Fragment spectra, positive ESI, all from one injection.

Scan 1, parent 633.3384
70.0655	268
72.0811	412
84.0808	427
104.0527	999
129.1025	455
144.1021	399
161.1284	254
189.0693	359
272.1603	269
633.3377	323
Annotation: The ion is C26H49N8O8S+. Another ion of the same compound would help confirm this. Estimated probability 0.91. Retention 0.5 min.
Peak assignments: m/z 70.0655 C4H8N+; m/z 72.0811 C4H10N+; m/z 84.0808 C5H10N+; m/z 104.0527 C4H10NS+; m/z 144.1021 C7H14NO2+; m/z 161.1284 C7H17N2O2+; m/z 272.1603 C12H22N3O4+; m/z 633.3377 precursor

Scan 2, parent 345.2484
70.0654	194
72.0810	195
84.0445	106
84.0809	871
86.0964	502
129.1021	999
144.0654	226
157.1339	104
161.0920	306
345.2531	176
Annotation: C16H33N4O4+; most likely C16H32N4O4 as [M+H]+. No structure assigned. Estimated probability 0.92. Retention 0.6 min.
Peak assignments: m/z 70.0654 C4H8N+; m/z 72.0810 C4H10N+; m/z 84.0445 C4H6NO+; m/z 84.0809 C5H10N+; m/z 86.0964 C5H12N+; m/z 144.0654 C6H10NO3+; m/z 157.1339 C8H17N2O+; m/z 161.0920 C6H13N2O3+; m/z 345.2531 precursor

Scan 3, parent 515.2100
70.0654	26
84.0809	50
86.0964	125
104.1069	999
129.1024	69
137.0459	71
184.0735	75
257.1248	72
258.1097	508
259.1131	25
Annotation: The ion is C16H41N2O12P2+. Class: Glycerophospholipids. Estimated probability 0.95. Retention 0.3 min.
Peak assignments: m/z 84.0809 C5H10N+; m/z 86.0964 C5H12N+; m/z 104.1069 C5H14NO+; m/z 184.0735 C5H15NO4P+; m/z 258.1097 C8H21NO6P+

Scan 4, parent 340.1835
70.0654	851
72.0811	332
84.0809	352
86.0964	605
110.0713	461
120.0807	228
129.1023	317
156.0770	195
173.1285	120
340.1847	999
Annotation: C14H27N3NaO5+; most likely C14H27N3O5 as [M+Na]+. No structure assigned. Another ion of the same compound would help confirm this. Estimated probability 0.92. Retention 1.0 min.
Peak assignments: m/z 70.0654 C4H8N+; m/z 72.0811 C4H10N+; m/z 84.0809 C5H10N+; m/z 86.0964 C5H12N+; m/z 110.0713 C5H8N3+; m/z 156.0770 C6H10N3O2+; m/z 173.1285 C8H17N2O2+; m/z 340.1847 precursor

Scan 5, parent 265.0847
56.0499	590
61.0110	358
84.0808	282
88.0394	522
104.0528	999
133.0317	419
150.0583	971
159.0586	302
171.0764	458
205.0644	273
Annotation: C9H17N2O5S+; most likely C9H16N2O5S as [M+H]+. No structure assigned. Class: Carboxylic acids and derivatives. Estimated probability 0.99. Retention 0.4 min.
Structure candidates for C9H16N2O5S [M+H]+, most likely first: Asp-Met, CSCCC(NC(=O)C(N)CC(=O)O)C(=O)O (0.47); other (0.53)
Peak assignments: m/z 56.0499 C3H6N+; m/z 61.0110 C2H5S+; m/z 84.0808 C5H10N+; m/z 88.0394 C3H6NO2+; m/z 104.0528 C4H10NS+; m/z 133.0317 C5H9O2S+; m/z 150.0583 C5H12NO2S+; m/z 159.0586 C6H11N2OS+; m/z 171.0764 C7H11N2O3+; m/z 205.0644 C7H13N2O3S+

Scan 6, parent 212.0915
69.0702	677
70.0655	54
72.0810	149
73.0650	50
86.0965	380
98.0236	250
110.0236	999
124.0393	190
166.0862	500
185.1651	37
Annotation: C10H14NO4+; most likely C10H13NO4 as [M+H]+. No structure assigned. Class: Carboxylic acids and derivatives. Estimated probability 0.97. Retention 0.6 min.
Structure candidates for C10H13NO4 [M+H]+, most likely first: 2-(2,5-dioxopyrrol-1-yl)-4-methylpentanoic acid, CC(C)CC(C(=O)O)N1C(=O)C=CC1=O (0.18); 2-(2,5-dioxopyrrol-1-yl)-3-methylpentanoic acid, CCC(C)C(C(=O)O)N1C(=O)C=CC1=O (0.08); other (0.74)
Peak assignments: m/z 69.0702 C5H9+; m/z 70.0655 C4H8N+; m/z 72.0810 C4H10N+; m/z 73.0650 C4H9O+; m/z 98.0236 C4H4NO2+; m/z 110.0236 C5H4NO2+; m/z 124.0393 C6H6NO2+; m/z 166.0862 C9H12NO2+

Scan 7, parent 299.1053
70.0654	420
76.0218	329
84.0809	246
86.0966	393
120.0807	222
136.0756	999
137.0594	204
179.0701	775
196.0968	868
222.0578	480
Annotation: C13H19N2O4S+; most likely C13H18N2O4S as [M+H]+. No structure assigned. Class: Carboxylic acids and derivatives. Estimated probability 0.93. Retention 1.5 min.
Structure candidates for C13H18N2O4S [M+H]+, most likely first: COC(=O)C(Cc1ccc(O)cc1)NC(=O)C(N)CS (in silico) (0.21); other (0.79)
Peak assignments: m/z 70.0654 C4H8N+; m/z 76.0218 C2H6NS+; m/z 84.0809 C5H10N+; m/z 86.0966 C5H12N+; m/z 136.0756 C8H10NO+; m/z 137.0594 C8H9O2+; m/z 179.0701 C10H11O3+; m/z 196.0968 C10H14NO3+; m/z 222.0578 C11H12NO2S+

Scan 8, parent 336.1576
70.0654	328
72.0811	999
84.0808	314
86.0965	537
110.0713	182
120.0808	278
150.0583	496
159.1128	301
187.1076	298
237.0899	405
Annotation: C13H26N3O5S+; most likely C13H25N3O5S as [M+H]+. No structure assigned. Class: Polypeptides. Estimated probability 0.98. Retention 0.8 min.
Structure candidates for C13H25N3O5S [M+H]+, most likely first: Val-Ser-Met, CSCCC(NC(=O)C(CO)NC(=O)C(N)C(C)C)C(=O)O (0.49); other (0.51)
Peak assignments: m/z 70.0654 C4H8N+; m/z 72.0811 C4H10N+; m/z 84.0808 C5H10N+; m/z 86.0965 C5H12N+; m/z 110.0713 C5H8N3+; m/z 150.0583 C5H12NO2S+; m/z 159.1128 C7H15N2O2+; m/z 187.1076 C8H15N2O3+; m/z 237.0899 C8H17N2O4S+

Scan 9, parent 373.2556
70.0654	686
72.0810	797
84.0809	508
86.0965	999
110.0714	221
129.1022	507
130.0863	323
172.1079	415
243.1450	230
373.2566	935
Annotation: Best ion formula, uncertain: C16H33N6O4+. Estimated probability 0.54. Retention 0.4 min.
Peak assignments: m/z 70.0654 C4H8N+; m/z 72.0810 C4H10N+; m/z 84.0809 C5H10N+; m/z 86.0965 C5H12N+; m/z 110.0714 C5H8N3+; m/z 130.0863 C6H12NO2+; m/z 172.1079 C7H14N3O2+; m/z 243.1450 C10H19N4O3+; m/z 373.2566 precursor

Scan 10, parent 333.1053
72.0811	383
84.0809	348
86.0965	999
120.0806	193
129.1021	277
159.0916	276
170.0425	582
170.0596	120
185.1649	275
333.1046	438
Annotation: C14H18N2NaO6+; most likely C14H18N2O6 as [M+Na]+. No structure assigned. Class: Carboxylic acids and derivatives. Estimated probability 0.90. Retention 0.8 min.
Peak assignments: m/z 72.0811 C4H10N+; m/z 84.0809 C5H10N+; m/z 86.0965 C5H12N+; m/z 159.0916 C10H11N2+; m/z 170.0425 C5H9NNaO4+; m/z 170.0596 C11H8NO+; m/z 333.1046 precursor

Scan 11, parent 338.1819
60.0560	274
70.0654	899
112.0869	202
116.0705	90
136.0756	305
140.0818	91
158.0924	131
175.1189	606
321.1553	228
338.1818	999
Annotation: The ion is C15H24N5O4+. Class: Carboxylic acids and derivatives. Estimated probability 1.00. Retention 0.3 min.
Peak assignments: m/z 70.0654 C4H8N+; m/z 112.0869 C5H10N3+; m/z 116.0705 C5H10NO2+; m/z 136.0756 C8H10NO+; m/z 140.0818 C6H10N3O+; m/z 158.0924 C6H12N3O2+; m/z 175.1189 C6H15N4O2+; m/z 321.1553 C15H21N4O4+; m/z 338.1818 precursor

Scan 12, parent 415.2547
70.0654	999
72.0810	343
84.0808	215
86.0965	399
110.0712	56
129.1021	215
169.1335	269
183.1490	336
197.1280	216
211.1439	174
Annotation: C19H35N4O6+; most likely C19H34N4O6 as [M+H]+. No structure assigned. Class: Polypeptides. Estimated probability 0.96. Retention 1.1 min.
Structure candidates for C19H34N4O6 [M+H]+, most likely first: CC(C)CC(NC(=O)C1CCCN1C(=O)C(N)C(C)C)C(=O)NC(CO)C(=O)O (in silico) (0.08); CCC(C)C(NC(=O)C1CCCN1C(=O)C(N)C(C)C)C(=O)NC(CO)C(=O)O (in silico) (0.06); other (0.86)
Peak assignments: m/z 70.0654 C4H8N+; m/z 72.0810 C4H10N+; m/z 84.0808 C5H10N+; m/z 86.0965 C5H12N+; m/z 110.0712 C5H8N3+; m/z 169.1335 C9H17N2O+; m/z 183.1490 C10H19N2O+; m/z 197.1280 C10H17N2O2+; m/z 211.1439 C11H19N2O2+

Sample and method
Source: Mus musculus
Instrument: Q Exactive
Method: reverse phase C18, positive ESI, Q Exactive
Material: stomach
Extract: methanol-water (1:1)
Dataset: ABX 3D Mouse Plates 1-16
